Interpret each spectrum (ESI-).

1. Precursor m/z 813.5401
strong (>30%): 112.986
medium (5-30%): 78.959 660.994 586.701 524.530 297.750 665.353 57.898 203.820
Not annotated. It comes off at 852 s. Collision energy 40.

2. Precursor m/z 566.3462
strong (>30%): 281.249 [C18H33O2-] 506.325 [C25H49NO7P- loss of C2H4O2]
medium (5-30%): 78.959 [O3P-] 72.029 406.756 166.818 58.049
Fragments are those of a lysophosphatidylcholine. Mass fits LPC 18:1, C26H52NO7P, as [M+HCOO]-. It comes off at 847 s. Collision energy 40.

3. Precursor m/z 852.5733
strong (>30%): 303.233 [C20H31O2-] 281.250 [C18H33O2-] 792.555 [C45H79NO8P- loss of C2H4O2] 92.080
medium (5-30%): 78.959 [O3P-] 231.988 509.905 357.882 153.925 128.079
Lipid: PC 18:1_20:4 (C46H82NO8P, [M+HCOO]-). It comes off at 839 s. Collision energy 40.

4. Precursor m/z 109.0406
strong (>30%): 67.029 [C3H3N2- loss of C2H2O] 109.041 [C5H5N2O- (precursor)]
medium (5-30%): 82.030 [C4H4NO- loss of HCN] 58.029 107.107 52.008
Likely formula C5H6N2O ([M-H]-, ion C5H5N2O-). It comes off at 848 s. Collision energy 40.
Candidates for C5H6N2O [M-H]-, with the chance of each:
- N-[(Z)-2-cyanoethenyl]acetamide, CC(=O)NC=CC#N (0.33)
- N-(1-cyanoethenyl)acetamide, C=C(C#N)NC(C)=O (0.12)
- 1-Acetylimidazole, CC(=O)n1ccnc1 (0.04)
- not listed (0.51)

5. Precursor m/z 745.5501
strong (>30%): 78.959 [O3P-]
medium (5-30%): 168.043 [C4H11NO4P-] 685.529 [C38H74N2O6P- loss of C2H4O2]
weak (<5%): 96.969
Likely formula C39H77N2O6P ([M+HCOO]-, ion C40H78N2O8P-). Class: Sphingolipids. It comes off at 843 s. Collision energy 40.

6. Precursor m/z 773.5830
strong (>30%): 78.959 [O3P-] 168.043 [C4H11NO4P-]
medium (5-30%): 713.557 590.497 164.792 685.441
sphingomyelin; SM 36:2;O2; C41H81N2O6P; [M+HCOO]-. It comes off at 844 s. Collision energy 40.

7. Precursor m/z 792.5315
strong (>30%): 279.233 [C18H31O2-]
medium (5-30%): 255.233 [C16H31O2-] 742.550 [C42H79O8P-•] 78.959 298.183 355.860 406.803 243.764 165.124
Likely formula C42H80NO8P ([M+Cl]-, ion C42H80ClNO8P-). Class: Glycerophospholipids. It comes off at 839 s. Collision energy 40.

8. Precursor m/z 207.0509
strong (>30%): 73.029 [C3H5O2-] 131.873 90.954 59.013 [C2H3O2-]
Ion formula C7H11O7-; adduct and structure open. It comes off at 844 s. Collision energy 40.

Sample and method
Sample origin: Canis lupus familiaris
Instrument: Thermo Q Exactive Orbitrap
Material: serum
This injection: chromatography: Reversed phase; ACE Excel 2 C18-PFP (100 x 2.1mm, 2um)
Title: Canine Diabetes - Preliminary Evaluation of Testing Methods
